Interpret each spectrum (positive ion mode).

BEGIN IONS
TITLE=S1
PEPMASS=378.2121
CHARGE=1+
57.033 593 C3H5O+
74.096 648
85.065 375 C5H9O+
97.065 999 C6H9O+
99.044 921 C5H7O2+
101.060 484 C5H9O2+
111.080 349 C7H11O+
113.060 513 C6H9O2+
115.075 476 C6H11O2+
123.080 429 C8H11O+
END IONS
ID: Ion formula C17H32NO8+; adduct and structure open. Estimated probability 0.91. tR 1746 s. Energy setting: 30.

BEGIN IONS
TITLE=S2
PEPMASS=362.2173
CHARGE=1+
74.096 340 C4H12N+
88.112 283 C5H14N+
97.065 719 C6H9O+
99.044 999 C5H7O2+
101.060 387 C5H9O2+
104.992 355
111.080 317 C7H11O+
113.059 469 C6H9O2+
115.075 349 C6H11O2+
123.080 255 C8H11O+
END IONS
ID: Best ion formula, uncertain: C17H32NO7+. Estimated probability 0.54. tR 1748 s. Energy setting: 30.

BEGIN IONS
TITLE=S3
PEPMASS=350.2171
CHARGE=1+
57.034 360 C3H5O+
59.049 370 C3H7O+
95.085 462 C7H11+
97.064 999 C6H9O+
99.044 899 C5H7O2+
101.059 813 C5H9O2+
111.080 604 C7H11O+
113.060 657 C6H9O2+
115.075 631 C6H11O2+
123.080 731 C8H11O+
END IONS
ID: Ion formula C16H32NO7+; adduct and structure open. Estimated probability 1.00. tR 1749 s. Energy setting: 30.

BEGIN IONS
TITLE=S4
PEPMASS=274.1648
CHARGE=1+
101.060 404 C5H9O2+
106.913 341
113.060 577 C6H9O2+
193.122 750 C12H17O2+ loss of CH7NO3
211.133 407 C12H19O3+ loss of CH5NO2
221.117 791 C13H17O3+ loss of 2 H2O + NH3
239.128 999 C13H19O4+ loss of H2O + NH3
END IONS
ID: C13H24NO5+; most likely C13H20O5 as [M+NH4]+. No structure assigned. Estimated probability 0.95. tR 1749 s. Energy setting: 30.

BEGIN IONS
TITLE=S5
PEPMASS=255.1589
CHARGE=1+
74.994 537
107.085 596 C8H11+
111.044 999 C6H7O2+
209.116 530 C12H17O3+ loss of C2H6O
END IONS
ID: Ion formula C14H23O4+; adduct and structure open. Estimated probability 0.90. tR 1750 s. Energy setting: 30.
Candidates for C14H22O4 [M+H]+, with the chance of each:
CCOC(=O)C(C)=CC1COC2(CCCCC2)O1, p=0.09
diethyl 2-hepta-1,6-dien-4-ylpropanedioate, C=CCC(CC=C)C(C(=O)OCC)C(=O)OCC, p=0.04
not listed, p=0.87

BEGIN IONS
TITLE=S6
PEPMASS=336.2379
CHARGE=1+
97.065 999 C6H9O+
101.060 851 C5H9O2+
115.075 551 C6H11O2+
123.080 607 C8H11O+
169.086 425 C9H13O3+
222.783 376
259.773 420
END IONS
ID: Ion formula C16H34NO6+; adduct and structure open. Estimated probability 0.98. tR 1750 s. Energy setting: 30.

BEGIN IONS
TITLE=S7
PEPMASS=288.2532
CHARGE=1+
54.948 229
73.896 160
88.076 410 C4H10NO+
106.086 999 C4H12NO2+
113.059 229 C6H9O2+
227.202 188
269.306 183
END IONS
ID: Lauryl diethanolamide, CCCCCCCCCCCC(=O)N(CCO)CCO or a close isomer (C16H33NO3, [M+H]+). Likely class: Fatty Acyls. Estimated probability 0.95. tR 1750 s. Energy setting: 30.
Candidates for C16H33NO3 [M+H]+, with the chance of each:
Lauryl diethanolamide, CCCCCCCCCCCC(=O)N(CCO)CCO, p=0.15
not listed, p=0.85

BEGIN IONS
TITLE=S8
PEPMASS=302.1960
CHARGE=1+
97.064 710 C6H9O+
99.044 999 C5H7O2+
123.080 652 C8H11O+
234.754 616
287.908 581
END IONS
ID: Ion formula C15H28NO5+; adduct and structure open. Estimated probability 0.97. tR 1751 s. Energy setting: 30.

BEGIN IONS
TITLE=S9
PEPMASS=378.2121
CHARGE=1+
57.033 590 C3H5O+
59.049 321 C3H7O+
71.049 344 C4H7O+
74.096 539
97.065 904 C6H9O+
99.044 999 C5H7O2+
101.059 489 C5H9O2+
113.060 523 C6H9O2+
115.075 433 C6H11O2+
123.080 489 C8H11O+
END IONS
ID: Ion formula C17H32NO8+; adduct and structure open. Estimated probability 0.91. tR 1752 s. Energy setting: 30.

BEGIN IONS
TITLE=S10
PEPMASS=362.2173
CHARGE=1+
74.096 396
88.112 285
97.065 821 C6H9O+
99.044 999 C5H7O2+
101.060 390 C5H9O2+
104.992 339
111.080 341 C7H11O+
113.059 483 C6H9O2+
115.075 356 C6H11O2+
123.080 283 C8H11O+
END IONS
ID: Ion formula C17H32NO7+; adduct and structure open. Estimated probability 0.98. tR 1754 s. Energy setting: 30.

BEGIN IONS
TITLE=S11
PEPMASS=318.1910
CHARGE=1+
95.085 327 C7H11+
97.065 601 C6H9O+
99.044 999 C5H7O2+
101.059 461 C5H9O2+
105.980 251
113.060 459 C6H9O2+
115.075 547 C6H11O2+
157.085 307 C8H13O3+
202.214 232
281.077 210
END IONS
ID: C15H28NO6+; most likely C15H24O6 as [M+NH4]+. No structure assigned. Estimated probability 0.89. tR 1754 s. Energy setting: 30.

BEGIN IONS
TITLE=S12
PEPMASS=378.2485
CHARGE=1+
55.054 451 C4H7+
57.034 662 C3H5O+
71.049 548 C4H7O+
74.096 550
97.065 816 C6H9O+
99.044 999 C5H7O2+
101.059 529 C5H9O2+
113.060 503 C6H9O2+
115.075 380 C6H11O2+
131.070 410 C6H11O3+
END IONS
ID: Ion formula C18H36NO7+; adduct and structure open. Estimated probability 0.90. tR 1754 s. Energy setting: 30.

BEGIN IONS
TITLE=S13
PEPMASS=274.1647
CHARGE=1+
58.924 303
113.059 617 C6H9O2+
193.122 546 C12H17O2+ loss of CH7NO3
211.134 507 C12H19O3+ loss of CH5NO2
221.120 405
239.128 999 C13H19O4+ loss of H2O + NH3
END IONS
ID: C13H24NO5+; most likely C13H20O5 as [M+NH4]+. No structure assigned. Estimated probability 0.98. tR 1756 s. Energy setting: 30.

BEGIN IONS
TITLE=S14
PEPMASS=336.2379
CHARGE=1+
67.049 493
97.065 701 C6H9O+
101.060 999 C5H9O2+
115.075 955 C6H11O2+
123.080 638 C8H11O+
129.128 413 C8H17O+
END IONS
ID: Ion formula C16H34NO6+; adduct and structure open. Estimated probability 0.97. tR 1756 s. Energy setting: 30.

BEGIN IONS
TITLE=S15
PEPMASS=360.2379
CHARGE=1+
88.112 999 C5H14N+
97.064 573 C6H9O+
123.080 830 C8H11O+
216.761 490
END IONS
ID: Ion formula C18H34NO6+; adduct and structure open. Estimated probability 0.91. tR 1757 s. Energy setting: 30.
Candidates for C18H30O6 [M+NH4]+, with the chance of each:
1,2-bis[(3R)-1,4-dioxaspiro[4.5]decan-3-yl]ethane-1,2-diol, OC(C1COC2(CCCCC2)O1)C(O)C1COC2(CCCCC2)O1, p=0.06
dibutyl 1,4-dioxaspiro[4.5]decane-2,3-dicarboxylate, CCCCOC(=O)C1OC2(CCCCC2)OC1C(=O)OCCCC, p=0.05
not listed, p=0.89

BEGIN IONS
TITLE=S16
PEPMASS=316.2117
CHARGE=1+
102.091 595 C5H12NO+
111.043 999 C6H7O2+
111.081 559 C7H11O+
153.124 559
208.175 773
END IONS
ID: Ion formula C16H30NO5+; adduct and structure open. Estimated probability 0.91. tR 1757 s. Energy setting: 30.

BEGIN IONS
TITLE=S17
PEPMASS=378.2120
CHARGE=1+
57.033 617 C3H5O+
59.049 292 C3H7O+
74.096 563
97.065 999 C6H9O+
99.044 968 C5H7O2+
101.059 406 C5H9O2+
113.059 440 C6H9O2+
115.075 436 C6H11O2+
123.080 421 C8H11O+
131.070 301 C6H11O3+
END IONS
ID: Ion formula C17H32NO8+; adduct and structure open. Estimated probability 0.91. tR 1758 s. Energy setting: 30.

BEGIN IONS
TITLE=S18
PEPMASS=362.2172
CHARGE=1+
74.096 409
88.112 337
97.065 882 C6H9O+
99.044 999 C5H7O2+
101.059 409 C5H9O2+
104.992 332
111.080 301 C7H11O+
113.059 559 C6H9O2+
115.075 361 C6H11O2+
123.080 326 C8H11O+
END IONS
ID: Ion formula C17H32NO7+; adduct and structure open. Estimated probability 0.98. tR 1760 s. Energy setting: 30.

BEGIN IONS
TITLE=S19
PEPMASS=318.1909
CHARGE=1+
60.926 268
97.065 999 C6H9O+
99.044 953 C5H7O2+
101.060 455 C5H9O2+
113.059 401 C6H9O2+
115.075 374 C6H11O2+
157.085 272 C8H13O3+
END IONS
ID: C15H28NO6+; most likely C15H24O6 as [M+NH4]+. No structure assigned. Estimated probability 0.90. tR 1760 s. Energy setting: 30.

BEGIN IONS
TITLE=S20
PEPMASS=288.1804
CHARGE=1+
81.018 151 CH5O4+
88.075 189 C4H10NO+
101.059 152 C5H9O2+
106.086 999 C4H12NO2+
235.133 155 C14H19O3+ loss of 2 H2O + NH3
END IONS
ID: Ion formula C14H26NO5+; adduct and structure open. Estimated probability 0.97. tR 1760 s. Energy setting: 30.

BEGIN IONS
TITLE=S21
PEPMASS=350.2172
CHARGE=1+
57.033 409 C3H5O+
59.049 360 C3H7O+
97.065 999 C6H9O+
99.044 879 C5H7O2+
101.060 722 C5H9O2+
111.080 601 C7H11O+
113.060 652 C6H9O2+
115.075 565 C6H11O2+
123.080 714 C8H11O+
131.070 341 C6H11O3+
END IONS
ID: Ion formula C16H32NO7+; adduct and structure open. Estimated probability 1.00. tR 1761 s. Energy setting: 30.

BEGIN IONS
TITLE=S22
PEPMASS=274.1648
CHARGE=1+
111.080 597 C7H11O+
113.060 992 C6H9O2+
169.122 381 C10H17O2+
193.122 890 C12H17O2+ loss of CH7NO3
221.119 543
239.127 999 C13H19O4+ loss of H2O + NH3
240.267 338
257.140 404
END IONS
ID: Ion formula C13H24NO5+; adduct and structure open. Estimated probability 1.00. tR 1762 s. Energy setting: 30.

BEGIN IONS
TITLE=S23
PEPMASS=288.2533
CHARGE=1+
88.076 330 C4H10NO+
106.086 999 C4H12NO2+
113.059 290 C6H9O2+
227.204 270
237.115 206
253.146 275
END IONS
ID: Lauryl diethanolamide, CCCCCCCCCCCC(=O)N(CCO)CCO or a close isomer (C16H33NO3, [M+H]+). Likely class: Fatty Acyls. Estimated probability 0.95. tR 1762 s. Energy setting: 30.
Candidates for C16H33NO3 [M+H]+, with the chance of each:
Lauryl diethanolamide, CCCCCCCCCCCC(=O)N(CCO)CCO, p=0.15
not listed, p=0.85

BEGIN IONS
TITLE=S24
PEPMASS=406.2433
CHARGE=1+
88.112 999
97.064 579 C6H9O+
99.044 480 C5H7O2+
101.059 341 C5H9O2+
102.128 270
111.080 224 C7H11O+
113.059 374 C6H9O2+
115.075 324 C6H11O2+
123.080 390 C8H11O+
169.086 411 C9H13O3+
END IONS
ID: Best ion formula, uncertain: C19H36NO8+. Estimated probability 0.76. tR 1763 s. Energy setting: 30.

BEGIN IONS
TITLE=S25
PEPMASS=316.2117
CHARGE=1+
100.892 413
111.044 999 C6H7O2+
113.059 397 C6H9O2+
316.210 657 precursor
END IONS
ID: Ion formula C16H30NO5+; adduct and structure open. Estimated probability 0.91. tR 1763 s. Energy setting: 30.

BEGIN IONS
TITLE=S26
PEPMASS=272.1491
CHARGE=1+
111.044 694 C6H7O2+
167.107 999 C10H15O2+
168.148 352
209.118 668 C12H17O3+ loss of CH5NO2
237.111 361 C13H17O4+ loss of H2O + NH3
END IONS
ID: Ion formula C13H22NO5+; adduct and structure open. Estimated probability 0.97. tR 1764 s. Energy setting: 30.

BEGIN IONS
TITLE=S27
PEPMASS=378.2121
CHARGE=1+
57.033 474 C3H5O+
71.049 305 C4H7O+
74.096 573
97.065 892 C6H9O+
99.044 999 C5H7O2+
101.060 453 C5H9O2+
113.059 517 C6H9O2+
115.075 471 C6H11O2+
123.080 420 C8H11O+
141.091 326 C8H13O2+
END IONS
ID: Ion formula C17H32NO8+; adduct and structure open. Estimated probability 0.91. tR 1764 s. Energy setting: 30.

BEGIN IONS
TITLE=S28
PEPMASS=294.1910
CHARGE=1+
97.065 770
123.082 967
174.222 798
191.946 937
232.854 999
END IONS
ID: No confident match or formula. tR 1765 s. Energy setting: 30.

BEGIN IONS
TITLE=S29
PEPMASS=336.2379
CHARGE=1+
77.974 320
97.065 967 C6H9O+
101.060 999 C5H9O2+
115.075 640 C6H11O2+
123.080 981 C8H11O+
137.096 334 C9H13O+
169.085 424 C9H13O3+
178.211 317
234.996 331
END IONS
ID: Ion formula C16H34NO6+; adduct and structure open. Estimated probability 0.98. tR 1765 s. Energy setting: 30.

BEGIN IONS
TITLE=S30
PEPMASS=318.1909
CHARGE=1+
97.064 952 C6H9O+
99.044 999 C5H7O2+
101.059 481 C5H9O2+
113.060 704 C6H9O2+
115.075 916 C6H11O2+
123.080 512 C8H11O+
149.942 359
END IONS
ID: Best ion formula, uncertain: C15H28NO6+. Estimated probability 0.87. tR 1766 s. Energy setting: 30.

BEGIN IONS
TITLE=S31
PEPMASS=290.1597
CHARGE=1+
127.075 395 C7H11O2+
169.086 999 C9H13O3+
216.762 165
227.127 403 C12H19O4+ loss of CH5NO2
END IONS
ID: Ion formula C13H24NO6+; adduct and structure open. Estimated probability 0.97. tR 1766 s. Energy setting: 30.
Candidates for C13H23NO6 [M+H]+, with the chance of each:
diethyl 2-[(2S)-4-methyl-1-nitropentan-2-yl]propanedioate, CCOC(=O)C(C(=O)OCC)C(CC(C)C)C[N+](=O)[O-], p=0.18
not listed, p=0.82

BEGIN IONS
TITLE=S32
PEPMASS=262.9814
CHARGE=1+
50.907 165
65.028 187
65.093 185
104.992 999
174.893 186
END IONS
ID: Not annotated. tR 1767 s. Energy setting: 30.

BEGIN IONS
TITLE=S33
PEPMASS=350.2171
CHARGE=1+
57.033 388 C3H5O+
95.085 284 C7H11+
97.065 906 C6H9O+
99.044 999 C5H7O2+
101.060 736 C5H9O2+
111.080 742 C7H11O+
113.059 626 C6H9O2+
115.075 633 C6H11O2+
123.080 617 C8H11O+
131.070 339 C6H11O3+
END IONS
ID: Ion formula C16H32NO7+; adduct and structure open. Estimated probability 1.00. tR 1767 s. Energy setting: 30.

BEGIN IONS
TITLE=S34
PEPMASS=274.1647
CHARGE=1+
95.988 342
113.060 693 C6H9O2+
119.944 395
193.122 793 C12H17O2+ loss of CH7NO3
211.133 638 C12H19O3+ loss of CH5NO2
211.191 393
221.118 718 C13H17O3+ loss of 2 H2O + NH3
239.128 999 C13H19O4+ loss of H2O + NH3
257.138 542 C13H21O5+ loss of NH3
END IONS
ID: Ion formula C13H24NO5+; adduct and structure open. Estimated probability 1.00. tR 1768 s. Energy setting: 30.

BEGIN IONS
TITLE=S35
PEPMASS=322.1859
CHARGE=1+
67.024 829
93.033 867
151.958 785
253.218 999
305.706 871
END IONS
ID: No annotation. tR 1769 s. Energy setting: 30.

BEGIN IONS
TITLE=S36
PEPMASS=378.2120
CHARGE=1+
57.033 551 C3H5O+
71.049 302 C4H7O+
74.096 541
97.065 987 C6H9O+
99.044 999 C5H7O2+
101.059 413 C5H9O2+
113.059 481 C6H9O2+
115.075 436 C6H11O2+
123.080 452 C8H11O+
131.070 311 C6H11O3+
END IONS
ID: Ion formula C17H32NO8+; adduct and structure open. Estimated probability 0.91. tR 1771 s. Energy setting: 30.

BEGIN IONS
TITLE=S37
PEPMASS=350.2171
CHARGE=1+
55.054 305 C4H7+
95.085 491 C7H11+
97.065 999 C6H9O+
99.044 825 C5H7O2+
101.060 680 C5H9O2+
111.080 601 C7H11O+
113.060 554 C6H9O2+
115.075 516 C6H11O2+
123.080 581 C8H11O+
131.070 321 C6H11O3+
END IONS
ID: Ion formula C16H32NO7+; adduct and structure open. Estimated probability 1.00. tR 1774 s. Energy setting: 30.

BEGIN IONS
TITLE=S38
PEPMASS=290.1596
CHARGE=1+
127.075 325 C7H11O2+
139.112 267 C9H15O+
144.112 219
164.939 190
169.086 999 C9H13O3+
227.128 397 C12H19O4+ loss of CH5NO2
END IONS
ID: Ion formula C13H24NO6+; adduct and structure open. Estimated probability 0.92. tR 1774 s. Energy setting: 30.

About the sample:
Organism: Caenorhabditis elegans
MS platform: Thermo Orbitrap ID-X Tribrid
Time: day 1 adult
Method: positive mode lipidomics, C18
Medium: NGM plates with OP50, 51 mM NaCl
Material: whole worms (day 1 adults)
Genotype: osm-8(dr170) mutant
Run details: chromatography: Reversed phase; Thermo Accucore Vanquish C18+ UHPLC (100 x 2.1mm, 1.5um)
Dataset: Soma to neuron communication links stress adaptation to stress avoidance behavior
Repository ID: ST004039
